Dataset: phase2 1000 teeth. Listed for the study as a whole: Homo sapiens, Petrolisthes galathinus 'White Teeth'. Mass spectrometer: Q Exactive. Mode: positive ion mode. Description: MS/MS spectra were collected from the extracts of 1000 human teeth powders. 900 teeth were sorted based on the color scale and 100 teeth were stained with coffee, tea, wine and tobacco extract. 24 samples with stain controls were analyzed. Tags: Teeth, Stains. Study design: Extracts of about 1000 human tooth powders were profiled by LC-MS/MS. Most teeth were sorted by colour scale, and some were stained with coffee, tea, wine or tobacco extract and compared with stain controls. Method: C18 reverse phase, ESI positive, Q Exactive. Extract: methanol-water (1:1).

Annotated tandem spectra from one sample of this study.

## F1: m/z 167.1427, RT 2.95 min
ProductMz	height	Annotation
79.0542	0.068	C6H7+ loss of C5H12O
81.0698	0.255	C6H9+ loss of C5H10O
83.0855	0.060	C6H11+ loss of C5H8O
84.9596	0.792
85.0647	0.047	C5H9O+ loss of C6H10
91.0540	0.030
93.0697	0.323	C7H9+ loss of C4H10O
95.0853	0.438	C7H11+ loss of C4H8O
97.0646	0.035
102.9700	0.202
105.0697	0.031
107.0853	0.611	C8H11+ loss of C3H8O
109.1009	0.664	C8H13+ loss of C3H6O
111.0801	0.094	C7H11O+ loss of C4H8
120.9805	0.108
121.1008	0.359	C9H13+ loss of C2H6O
123.1164	0.188	C9H15+ loss of C2H4O
125.0957	0.101	C8H13O+ loss of C3H6
125.9859	0.023
143.9964	0.062
149.1322	1.000	C11H17+ loss of H2O
167.1426	0.318	C11H19O+ precursor
-> Composition C11H19O+; not identified further. (p = 1.00)

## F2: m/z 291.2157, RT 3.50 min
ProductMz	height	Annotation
75.0441	0.031
79.0543	0.038
81.0699	0.268	C6H9+
87.0440	0.032
87.0803	0.015
97.0646	0.157	C6H9O+ loss of C9H22O4
99.0438	0.038
99.0803	0.531	C6H11O+ loss of C9H20O4
100.0471	0.021
101.0960	0.099	C6H13O+ loss of C9H18O4
113.0594	0.068	C6H9O2+ loss of C9H22O3
114.0629	0.054
115.0751	0.587	C6H11O2+ loss of C9H20O3
117.0908	0.188	C6H13O2+ loss of C9H18O3
157.1221	1.000	C9H17O2+ loss of C6H14O3
175.1327	0.038
193.1428	0.012
215.1638	0.015
233.1751	0.010
291.2161	0.104	C15H31O5+ precursor
-> Composition C15H31O5+; not identified further. (p = 0.99)

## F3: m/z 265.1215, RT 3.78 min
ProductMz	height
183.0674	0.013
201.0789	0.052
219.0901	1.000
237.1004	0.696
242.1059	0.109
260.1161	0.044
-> Not annotated.

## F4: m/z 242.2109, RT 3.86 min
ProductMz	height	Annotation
81.0698	0.499	C6H9+ loss of C8H19NO2
83.0854	0.569	C6H11+ loss of C8H17NO2
93.0697	0.083	C7H9+ loss of C7H19NO2
95.0853	1.000	C7H11+ loss of C7H17NO2
97.1009	0.441	C7H13+ loss of C7H15NO2
107.0853	0.169	C8H11+ loss of C6H17NO2
109.1009	0.808	C8H13+ loss of C6H15NO2
111.0801	0.103	C7H11O+ loss of C7H17NO
111.1166	0.060	C8H15+ loss of C6H13NO2
115.1114	0.070	C7H15O+ loss of C7H13NO
123.1164	0.437	C9H15+ loss of C5H13NO2
125.0958	0.062	C8H13O+ loss of C6H15NO
133.1008	0.131	C10H13+ loss of C4H15NO2
137.1321	0.073	C10H17+ loss of C4H11NO2
147.1164	0.111	C11H15+ loss of C3H13NO2
149.1322	0.090	C11H17+ loss of C3H11NO2
179.1789	0.330	C13H23+ loss of CH5NO2
189.1633	0.439	C14H21+ loss of 2 H2O + NH3
197.1894	0.111	C13H25O+ loss of CH3NO
207.1738	0.130	C14H23O+ loss of H2O + NH3
225.1843	0.122	C14H25O2+ loss of NH3
242.2108	0.338	C14H28NO2+ precursor
-> Composition C14H28NO2+; not identified further. (p = 1.00)
